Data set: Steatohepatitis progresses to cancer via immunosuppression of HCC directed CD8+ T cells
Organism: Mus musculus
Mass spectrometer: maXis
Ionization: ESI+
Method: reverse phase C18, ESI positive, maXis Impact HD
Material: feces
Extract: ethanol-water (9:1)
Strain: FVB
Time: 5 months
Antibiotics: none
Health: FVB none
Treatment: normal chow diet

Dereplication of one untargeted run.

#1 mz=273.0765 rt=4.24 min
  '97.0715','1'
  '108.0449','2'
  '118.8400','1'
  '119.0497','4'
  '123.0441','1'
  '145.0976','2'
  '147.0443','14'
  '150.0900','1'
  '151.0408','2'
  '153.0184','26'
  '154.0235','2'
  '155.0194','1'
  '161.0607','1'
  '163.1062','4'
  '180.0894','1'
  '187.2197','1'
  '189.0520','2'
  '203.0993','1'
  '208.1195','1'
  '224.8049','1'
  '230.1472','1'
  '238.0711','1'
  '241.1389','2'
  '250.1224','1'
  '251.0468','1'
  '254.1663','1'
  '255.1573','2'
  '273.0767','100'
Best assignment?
Composition C15H13O5+; not identified further. Confidence 1.00.
Candidates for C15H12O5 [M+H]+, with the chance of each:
- 0.19 naringenin, O=C1CC(c2ccc(O)cc2)Oc2cc(O)cc(O)c21
- 0.09 Naringenin chalcone, O=C(C=Cc1ccc(O)cc1)c1c(O)cc(O)cc1O
- 0.07 5,7,3'-Trihydroxyflavanone, O=C1CC(c2cccc(O)c2)Oc2cc(O)cc(O)c21
- 0.65 other
Peak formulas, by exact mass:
- 119.0497 C8H7O+
- 123.0441 C7H7O2+
- 147.0443 C9H7O2+
- 153.0184 C7H5O4+
- 273.0767 C15H13O5+ precursor

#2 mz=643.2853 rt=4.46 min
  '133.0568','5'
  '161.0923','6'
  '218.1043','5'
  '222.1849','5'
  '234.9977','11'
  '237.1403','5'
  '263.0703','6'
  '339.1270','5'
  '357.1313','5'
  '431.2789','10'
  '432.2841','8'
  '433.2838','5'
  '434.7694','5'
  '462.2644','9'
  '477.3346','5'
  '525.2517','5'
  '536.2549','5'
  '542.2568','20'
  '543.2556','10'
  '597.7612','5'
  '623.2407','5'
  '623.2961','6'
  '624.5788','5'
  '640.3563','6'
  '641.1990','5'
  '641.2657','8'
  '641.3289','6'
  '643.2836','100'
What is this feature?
No confident match or formula.

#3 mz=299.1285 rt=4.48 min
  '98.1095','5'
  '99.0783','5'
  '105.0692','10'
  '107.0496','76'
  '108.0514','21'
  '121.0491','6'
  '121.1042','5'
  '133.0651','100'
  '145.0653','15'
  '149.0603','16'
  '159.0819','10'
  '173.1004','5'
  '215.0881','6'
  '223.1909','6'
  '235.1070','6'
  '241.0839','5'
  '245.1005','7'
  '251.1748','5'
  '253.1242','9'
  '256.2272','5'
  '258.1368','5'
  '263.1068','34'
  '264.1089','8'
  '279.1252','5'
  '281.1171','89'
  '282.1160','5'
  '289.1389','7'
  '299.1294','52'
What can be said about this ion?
Tentative: Enterolactone (C18H18O4, [M+H]+), O=C1OCC(Cc2cccc(O)c2)C1Cc1cccc(O)c1, or a close isomer. Compound class: Lignans, neolignans and related compounds > Furanoid lignans.
Peak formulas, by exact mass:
- 107.0496 C7H7O+
- 133.0651 C9H9O+
- 145.0653 C10H9O+
- 149.0603 C9H9O2+
- 159.0819 C11H11O+
- 253.1242 C17H17O2+ (CH2O2 lost)
- 263.1068 C18H15O2+ (2 H2O lost)
- 281.1171 C18H17O3+ (H2O lost)
- 299.1294 C18H19O4+ precursor

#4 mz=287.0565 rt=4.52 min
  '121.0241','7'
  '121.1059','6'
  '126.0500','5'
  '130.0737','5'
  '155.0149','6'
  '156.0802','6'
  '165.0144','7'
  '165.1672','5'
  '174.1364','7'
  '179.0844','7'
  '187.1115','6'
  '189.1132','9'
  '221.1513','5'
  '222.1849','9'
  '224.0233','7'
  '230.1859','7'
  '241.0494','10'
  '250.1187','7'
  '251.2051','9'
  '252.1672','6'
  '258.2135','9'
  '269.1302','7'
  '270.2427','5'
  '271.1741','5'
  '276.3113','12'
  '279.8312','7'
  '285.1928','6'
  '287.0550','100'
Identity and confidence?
Unknown.

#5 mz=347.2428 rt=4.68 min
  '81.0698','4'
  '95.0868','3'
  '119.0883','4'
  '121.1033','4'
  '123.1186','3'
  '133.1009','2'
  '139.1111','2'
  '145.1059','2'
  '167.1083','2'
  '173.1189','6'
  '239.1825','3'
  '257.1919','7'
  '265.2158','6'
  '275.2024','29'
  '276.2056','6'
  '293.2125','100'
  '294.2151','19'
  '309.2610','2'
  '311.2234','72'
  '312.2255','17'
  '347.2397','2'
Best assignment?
Likely formula C18H34O6 ([M+H]+, ion C18H35O6+). Confidence 0.99.
Candidates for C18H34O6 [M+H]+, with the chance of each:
- 0.46 Phloionic acid, O=C(O)CCCCCCCC(O)C(O)CCCCCCCC(=O)O
- 0.03 13-(2,3-dihydroxycyclopentyl)-6,7-dihydroxytridecanoic acid, O=C(O)CCCCC(O)C(O)CCCCCCC1CCC(O)C1O
- 0.51 other
Peak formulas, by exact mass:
- 173.1189 C9H17O3+
- 257.1919 C18H25O+ (H10O5 lost)
- 275.2024 C18H27O2+ (H8O4 lost)
- 293.2125 C18H29O3+ (3 H2O lost)
- 311.2234 C18H31O4+ (2 H2O lost)

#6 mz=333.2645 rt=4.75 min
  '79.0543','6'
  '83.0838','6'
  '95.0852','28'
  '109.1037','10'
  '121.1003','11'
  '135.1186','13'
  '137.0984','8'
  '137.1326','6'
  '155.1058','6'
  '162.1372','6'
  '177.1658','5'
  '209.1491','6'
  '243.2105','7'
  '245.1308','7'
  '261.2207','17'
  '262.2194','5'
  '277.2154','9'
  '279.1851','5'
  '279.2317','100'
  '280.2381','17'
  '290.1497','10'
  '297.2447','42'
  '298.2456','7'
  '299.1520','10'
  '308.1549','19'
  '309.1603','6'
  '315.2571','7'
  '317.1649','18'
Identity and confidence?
Composition C18H37O5+; not identified further. Class: Fatty Acyls. Confidence 0.96.
Candidates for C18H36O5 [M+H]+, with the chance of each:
- 0.04 Isophloionolic acid, O=C(O)CCCCCCCC(O)C(O)CCCCCCCCO
- 0.03 9,10,12-trihydroxyoctadecanoic acid, CCCCCCC(O)CC(O)C(O)CCCCCCCC(=O)O
- 0.03 9,10,13-trihydroxystearic acid, CCCCCC(O)CCC(O)C(O)CCCCCCCC(=O)O
- 0.90 other
Peak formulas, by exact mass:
- 79.0543 C6H7+
- 95.0852 C7H11+
- 137.1326 C10H17+
- 243.2105 C18H27+ (H10O5 lost)
- 279.2317 C18H31O2+ (3 H2O lost)
- 297.2447 C18H33O3+ (2 H2O lost)

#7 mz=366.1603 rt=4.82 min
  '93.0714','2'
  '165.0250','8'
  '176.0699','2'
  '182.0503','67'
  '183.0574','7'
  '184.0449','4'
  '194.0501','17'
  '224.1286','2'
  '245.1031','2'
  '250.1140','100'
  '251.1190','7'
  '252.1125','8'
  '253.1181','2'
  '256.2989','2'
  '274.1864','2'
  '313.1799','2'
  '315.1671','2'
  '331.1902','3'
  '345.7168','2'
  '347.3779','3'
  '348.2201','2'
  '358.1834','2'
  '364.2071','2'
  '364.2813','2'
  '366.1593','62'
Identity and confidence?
Likely formula C16H23N5O3S ([M+H]+, ion C16H24N5O3S+). Confidence 0.90.
Candidates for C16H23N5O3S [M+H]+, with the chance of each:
- 0.19 CSc1nc(NCC=C(C)C)c2ncn(C3CC(O)C(CO)O3)c2n1 (in silico)
- 0.81 other
Peak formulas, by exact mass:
- 182.0503 C6H8N5S+
- 194.0501 C7H8N5S+
- 250.1140 C11H16N5S+
- 252.1125 C7H18N5O3S+
- 366.1593 C16H24N5O3S+ precursor

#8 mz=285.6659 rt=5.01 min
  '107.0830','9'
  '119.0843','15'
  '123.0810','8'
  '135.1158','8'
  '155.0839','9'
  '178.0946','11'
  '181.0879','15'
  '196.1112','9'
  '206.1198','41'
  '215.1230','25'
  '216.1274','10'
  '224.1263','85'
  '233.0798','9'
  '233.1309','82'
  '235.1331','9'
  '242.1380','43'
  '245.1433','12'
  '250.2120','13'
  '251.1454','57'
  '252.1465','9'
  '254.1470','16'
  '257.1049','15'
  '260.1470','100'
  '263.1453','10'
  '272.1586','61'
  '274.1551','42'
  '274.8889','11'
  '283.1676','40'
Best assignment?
Unassigned.

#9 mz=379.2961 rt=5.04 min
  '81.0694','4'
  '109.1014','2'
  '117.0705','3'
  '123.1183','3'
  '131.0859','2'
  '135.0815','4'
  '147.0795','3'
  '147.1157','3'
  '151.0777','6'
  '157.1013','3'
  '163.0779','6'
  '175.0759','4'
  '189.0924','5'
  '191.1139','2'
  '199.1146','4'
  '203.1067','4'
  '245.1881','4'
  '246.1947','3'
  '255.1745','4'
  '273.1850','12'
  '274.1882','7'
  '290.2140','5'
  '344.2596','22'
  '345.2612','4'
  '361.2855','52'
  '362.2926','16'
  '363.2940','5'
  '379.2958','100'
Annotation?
Likely formula C22H38N2O3 ([M+H]+, ion C22H39N2O3+). Confidence 0.77.
Peak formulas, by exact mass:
- 81.0694 C6H9+
- 109.1014 C8H13+
- 117.0705 C9H9+
- 123.1183 C9H15+
- 131.0859 C10H11+
- 135.0815 C9H11O+
- 157.1013 C12H13+
- 175.0759 C11H11O2+
- 189.0924 C12H13O2+
- 203.1067 C13H15O2+
- 245.1881 C12H25N2O3+
- 290.2140 C18H28NO2+ (C4H11NO lost)
- 344.2596 C22H34NO2+ (H2O + NH3 lost)
- 361.2855 C22H37N2O2+ (H2O lost)
- 362.2926 C22H38N2O2+•
- 379.2958 C22H39N2O3+ precursor

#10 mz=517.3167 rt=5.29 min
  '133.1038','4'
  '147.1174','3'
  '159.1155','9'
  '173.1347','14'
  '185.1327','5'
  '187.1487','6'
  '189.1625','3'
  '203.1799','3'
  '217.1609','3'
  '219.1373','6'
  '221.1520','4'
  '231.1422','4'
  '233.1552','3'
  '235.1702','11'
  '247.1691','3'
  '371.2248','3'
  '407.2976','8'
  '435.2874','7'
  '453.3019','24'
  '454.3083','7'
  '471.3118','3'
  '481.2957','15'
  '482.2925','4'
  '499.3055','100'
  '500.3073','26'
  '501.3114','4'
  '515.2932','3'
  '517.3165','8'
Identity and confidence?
Likely formula C30H44O7 ([M+H]+, ion C30H45O7+). Confidence 0.97.
Peak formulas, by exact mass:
- 185.1327 C14H17+
- 187.1487 C14H19+
- 235.1702 C15H23O2+
- 407.2976 C28H39O2+
- 453.3019 C29H41O4+ (CH2O2 + H2O lost)
- 481.2957 C30H41O5+ (2 H2O lost)
- 499.3055 C30H43O6+ (H2O lost)
- 517.3165 C30H45O7+ precursor

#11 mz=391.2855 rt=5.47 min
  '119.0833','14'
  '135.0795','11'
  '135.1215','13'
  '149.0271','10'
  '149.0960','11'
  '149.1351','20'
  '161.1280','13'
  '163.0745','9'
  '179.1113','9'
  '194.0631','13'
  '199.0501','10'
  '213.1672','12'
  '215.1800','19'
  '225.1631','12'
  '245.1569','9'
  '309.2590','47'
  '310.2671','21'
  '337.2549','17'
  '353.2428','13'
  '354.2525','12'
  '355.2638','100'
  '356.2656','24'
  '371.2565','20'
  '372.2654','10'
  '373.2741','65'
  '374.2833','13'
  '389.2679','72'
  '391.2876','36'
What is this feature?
Composition C24H39O4+; not identified further. Class: Steroids and steroid derivatives. Confidence 1.00.
Peak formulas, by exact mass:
- 149.0960 C10H13O+
- 215.1800 C16H23+
- 309.2590 C23H33+ (CH6O4 lost)
- 310.2671 C23H34+•
- 337.2549 C24H33O+ (3 H2O lost)
- 355.2638 C24H35O2+ (2 H2O lost)
- 373.2741 C24H37O3+ (H2O lost)
- 374.2833 C24H38O3+•
- 391.2876 C24H39O4+ precursor

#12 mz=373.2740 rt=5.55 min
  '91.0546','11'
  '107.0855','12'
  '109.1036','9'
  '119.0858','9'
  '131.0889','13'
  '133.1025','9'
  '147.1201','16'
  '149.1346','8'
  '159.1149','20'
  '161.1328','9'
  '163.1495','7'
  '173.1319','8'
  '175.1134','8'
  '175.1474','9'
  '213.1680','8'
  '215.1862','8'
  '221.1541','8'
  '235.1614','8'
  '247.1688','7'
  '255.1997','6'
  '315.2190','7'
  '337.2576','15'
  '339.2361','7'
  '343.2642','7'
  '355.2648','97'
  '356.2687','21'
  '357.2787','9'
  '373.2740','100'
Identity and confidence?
Composition C24H37O3+; not identified further. Class: Steroids and steroid derivatives. Confidence 1.00.
Peak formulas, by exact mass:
- 91.0546 C7H7+
- 107.0855 C8H11+
- 119.0858 C9H11+
- 133.1025 C10H13+
- 161.1328 C12H17+
- 163.1495 C12H19+
- 175.1134 C12H15O+
- 221.1541 C14H21O2+
- 343.2642 C23H35O2+ (CH2O lost)
- 355.2648 C24H35O2+ (H2O lost)
- 373.2740 C24H37O3+ precursor

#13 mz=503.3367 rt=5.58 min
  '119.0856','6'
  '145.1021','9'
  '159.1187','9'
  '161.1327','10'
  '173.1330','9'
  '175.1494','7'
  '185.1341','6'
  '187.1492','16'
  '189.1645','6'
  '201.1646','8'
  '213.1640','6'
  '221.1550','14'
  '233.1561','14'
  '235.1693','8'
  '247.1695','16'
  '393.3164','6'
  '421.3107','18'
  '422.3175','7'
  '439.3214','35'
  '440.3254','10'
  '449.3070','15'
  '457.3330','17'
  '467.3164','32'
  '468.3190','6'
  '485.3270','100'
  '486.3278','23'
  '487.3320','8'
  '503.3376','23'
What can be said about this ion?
Composition C30H47O6+; not identified further. Class: Prenol lipids. Confidence 1.00.
Peak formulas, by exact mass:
- 119.0856 C9H11+
- 145.1021 C11H13+
- 161.1327 C12H17+
- 173.1330 C13H17+
- 175.1494 C13H19+
- 185.1341 C14H17+
- 187.1492 C14H19+
- 189.1645 C14H21+
- 201.1646 C15H21+
- 213.1640 C16H21+
- 221.1550 C14H21O2+
- 233.1561 C15H21O2+
- 235.1693 C15H23O2+
- 247.1695 C16H23O2+
- 393.3164 C28H41O+
- 421.3107 C29H41O2+ (CH6O4 lost)
- 439.3214 C29H43O3+ (CH2O2 + H2O lost)
- 449.3070 C30H41O3+ (3 H2O lost)
- 457.3330 C29H45O4+ (CH2O2 lost)
- 467.3164 C30H43O4+ (2 H2O lost)
- 485.3270 C30H45O5+ (H2O lost)
- 503.3376 C30H47O6+ precursor

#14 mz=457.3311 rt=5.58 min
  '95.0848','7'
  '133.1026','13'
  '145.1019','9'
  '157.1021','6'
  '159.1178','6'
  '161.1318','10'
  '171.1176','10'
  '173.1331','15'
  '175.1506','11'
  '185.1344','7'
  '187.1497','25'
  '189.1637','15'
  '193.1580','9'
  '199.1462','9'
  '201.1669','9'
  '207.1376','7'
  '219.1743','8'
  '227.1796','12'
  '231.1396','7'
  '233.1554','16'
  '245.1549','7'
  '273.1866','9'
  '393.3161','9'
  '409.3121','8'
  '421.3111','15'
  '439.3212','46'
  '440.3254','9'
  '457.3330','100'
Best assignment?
Composition C29H45O4+; not identified further. Confidence 1.00.
Peak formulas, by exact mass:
- 133.1026 C10H13+
- 145.1019 C11H13+
- 157.1021 C12H13+
- 159.1178 C12H15+
- 171.1176 C13H15+
- 173.1331 C13H17+
- 185.1344 C14H17+
- 187.1497 C14H19+
- 189.1637 C14H21+
- 219.1743 C15H23O+
- 227.1796 C17H23+
- 231.1396 C15H19O2+
- 233.1554 C15H21O2+
- 245.1549 C16H21O2+
- 273.1866 C18H25O2+
- 393.3161 C28H41O+ (CH2O2 + H2O lost)
- 409.3121 C28H41O2+ (CH4O2 lost)
- 421.3111 C29H41O2+ (2 H2O lost)
- 439.3212 C29H43O3+ (H2O lost)
- 457.3330 C29H45O4+ precursor

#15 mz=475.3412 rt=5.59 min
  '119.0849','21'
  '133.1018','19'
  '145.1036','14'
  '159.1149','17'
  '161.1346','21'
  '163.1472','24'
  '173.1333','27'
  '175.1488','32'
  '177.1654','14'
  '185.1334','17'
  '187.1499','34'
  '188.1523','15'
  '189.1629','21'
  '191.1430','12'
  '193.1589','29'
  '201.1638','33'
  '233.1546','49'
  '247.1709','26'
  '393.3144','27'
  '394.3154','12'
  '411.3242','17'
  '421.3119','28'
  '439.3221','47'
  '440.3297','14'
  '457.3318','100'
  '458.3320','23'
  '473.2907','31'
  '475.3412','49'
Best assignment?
Likely formula C29H46O5 ([M+H]+, ion C29H47O5+). Confidence 0.95.
Peak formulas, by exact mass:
- 133.1018 C10H13+
- 173.1333 C13H17+
- 175.1488 C13H19+
- 177.1654 C13H21+
- 185.1334 C14H17+
- 187.1499 C14H19+
- 191.1430 C13H19O+
- 193.1589 C13H21O+
- 201.1638 C15H21+
- 233.1546 C15H21O2+
- 247.1709 C16H23O2+
- 421.3119 C29H41O2+ (3 H2O lost)
- 439.3221 C29H43O3+ (2 H2O lost)
- 440.3297 C29H44O3+•
- 457.3318 C29H45O4+ (H2O lost)
- 475.3412 C29H47O5+ precursor

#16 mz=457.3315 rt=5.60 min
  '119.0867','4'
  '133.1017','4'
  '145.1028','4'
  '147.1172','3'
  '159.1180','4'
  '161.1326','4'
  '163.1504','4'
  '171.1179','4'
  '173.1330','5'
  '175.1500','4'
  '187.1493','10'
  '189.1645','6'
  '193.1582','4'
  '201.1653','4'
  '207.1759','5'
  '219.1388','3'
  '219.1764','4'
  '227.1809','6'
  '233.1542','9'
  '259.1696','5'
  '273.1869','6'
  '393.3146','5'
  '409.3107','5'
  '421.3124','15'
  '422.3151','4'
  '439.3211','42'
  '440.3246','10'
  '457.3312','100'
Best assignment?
Composition C29H45O4+; not identified further. Confidence 1.00. Possibly an in-source product of 13.
Peak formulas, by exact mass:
- 119.0867 C9H11+
- 133.1017 C10H13+
- 145.1028 C11H13+
- 147.1172 C11H15+
- 159.1180 C12H15+
- 161.1326 C12H17+
- 171.1179 C13H15+
- 173.1330 C13H17+
- 175.1500 C13H19+
- 187.1493 C14H19+
- 189.1645 C14H21+
- 201.1653 C15H21+
- 207.1759 C14H23O+
- 219.1388 C14H19O2+
- 219.1764 C15H23O+
- 227.1809 C17H23+
- 233.1542 C15H21O2+
- 259.1696 C17H23O2+
- 273.1869 C18H25O2+
- 409.3107 C28H41O2+ (CH4O2 lost)
- 421.3124 C29H41O2+ (2 H2O lost)
- 439.3211 C29H43O3+ (H2O lost)

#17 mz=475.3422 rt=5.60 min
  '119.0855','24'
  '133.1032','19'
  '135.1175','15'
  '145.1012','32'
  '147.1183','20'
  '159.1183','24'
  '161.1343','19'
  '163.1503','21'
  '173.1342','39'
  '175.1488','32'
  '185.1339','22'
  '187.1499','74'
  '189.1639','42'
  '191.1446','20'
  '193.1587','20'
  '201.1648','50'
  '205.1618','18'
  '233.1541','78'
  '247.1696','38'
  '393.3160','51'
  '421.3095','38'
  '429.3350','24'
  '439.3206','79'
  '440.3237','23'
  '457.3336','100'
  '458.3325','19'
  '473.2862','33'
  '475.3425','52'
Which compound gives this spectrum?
Composition C29H47O5+; not identified further. Confidence 1.00.
Peak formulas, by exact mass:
- 119.0855 C9H11+
- 135.1175 C10H15+
- 145.1012 C11H13+
- 147.1183 C11H15+
- 159.1183 C12H15+
- 161.1343 C12H17+
- 173.1342 C13H17+
- 175.1488 C13H19+
- 185.1339 C14H17+
- 187.1499 C14H19+
- 189.1639 C14H21+
- 191.1446 C13H19O+
- 193.1587 C13H21O+
- 201.1648 C15H21+
- 233.1541 C15H21O2+
- 247.1696 C16H23O2+
- 393.3160 C28H41O+ (CH6O4 lost)
- 439.3206 C29H43O3+ (2 H2O lost)
- 457.3336 C29H45O4+ (H2O lost)
- 475.3425 C29H47O5+ precursor

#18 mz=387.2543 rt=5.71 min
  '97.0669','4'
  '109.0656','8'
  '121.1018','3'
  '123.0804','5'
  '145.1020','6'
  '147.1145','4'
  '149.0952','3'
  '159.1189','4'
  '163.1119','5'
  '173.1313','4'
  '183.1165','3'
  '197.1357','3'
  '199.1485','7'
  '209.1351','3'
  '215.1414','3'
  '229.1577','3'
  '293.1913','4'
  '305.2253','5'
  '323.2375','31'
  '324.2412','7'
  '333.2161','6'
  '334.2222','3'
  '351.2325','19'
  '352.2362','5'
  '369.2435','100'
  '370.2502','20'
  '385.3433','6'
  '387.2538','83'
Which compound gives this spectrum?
Composition C24H35O4+; not identified further. Class: Steroids and steroid derivatives. Confidence 1.00.
Peak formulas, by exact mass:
- 109.0656 C7H9O+
- 123.0804 C8H11O+
- 145.1020 C11H13+
- 163.1119 C11H15O+
- 199.1485 C15H19+
- 323.2375 C23H31O+ (CH2O2 + H2O lost)
- 351.2325 C24H31O2+ (2 H2O lost)
- 369.2435 C24H33O3+ (H2O lost)
- 370.2502 C24H34O3+•
- 387.2538 C24H35O4+ precursor

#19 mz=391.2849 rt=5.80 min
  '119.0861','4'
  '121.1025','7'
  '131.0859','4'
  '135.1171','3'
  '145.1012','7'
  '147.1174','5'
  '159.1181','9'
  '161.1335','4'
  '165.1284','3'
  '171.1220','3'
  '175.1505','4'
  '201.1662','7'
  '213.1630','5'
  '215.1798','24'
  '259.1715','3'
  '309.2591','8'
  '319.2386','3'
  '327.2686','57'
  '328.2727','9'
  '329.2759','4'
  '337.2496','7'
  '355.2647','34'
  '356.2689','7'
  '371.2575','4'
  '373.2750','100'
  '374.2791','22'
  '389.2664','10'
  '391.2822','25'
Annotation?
Formula C24H38O4, ion [M+H]+. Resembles 12-Ketolithocholic acid (C1CC(O)CC2CCC3C(CC(=O)C4(C)C(C(C)CCC(=O)O)CCC34)C12C) but not peak for peak; possibly an isomer.
Peak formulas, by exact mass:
- 119.0861 C9H11+
- 121.1025 C9H13+
- 131.0859 C10H11+
- 135.1171 C10H15+
- 145.1012 C11H13+
- 147.1174 C11H15+
- 159.1181 C12H15+
- 161.1335 C12H17+
- 215.1798 C16H23+
- 259.1715 C17H23O2+
- 309.2591 C23H33+ (CH6O4 lost)
- 327.2686 C23H35O+ (CH2O2 + H2O lost)
- 355.2647 C24H35O2+ (2 H2O lost)
- 373.2750 C24H37O3+ (H2O lost)
- 391.2822 C24H39O4+ precursor

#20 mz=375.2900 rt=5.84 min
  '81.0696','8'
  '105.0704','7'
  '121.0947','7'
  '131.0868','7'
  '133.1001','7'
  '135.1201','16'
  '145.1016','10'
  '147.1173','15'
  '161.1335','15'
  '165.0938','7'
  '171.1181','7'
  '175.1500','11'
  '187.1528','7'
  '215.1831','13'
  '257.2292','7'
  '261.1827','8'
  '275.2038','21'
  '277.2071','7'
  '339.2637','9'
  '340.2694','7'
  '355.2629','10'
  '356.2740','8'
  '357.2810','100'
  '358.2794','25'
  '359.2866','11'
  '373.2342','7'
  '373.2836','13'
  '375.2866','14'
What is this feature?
Composition C24H39O3+; not identified further. Class: Steroids and steroid derivatives. Confidence 1.00.
Peak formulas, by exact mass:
- 81.0696 C6H9+
- 105.0704 C8H9+
- 131.0868 C10H11+
- 145.1016 C11H13+
- 147.1173 C11H15+
- 161.1335 C12H17+
- 171.1181 C13H15+
- 175.1500 C13H19+
- 357.2810 C24H37O2+ (H2O lost)
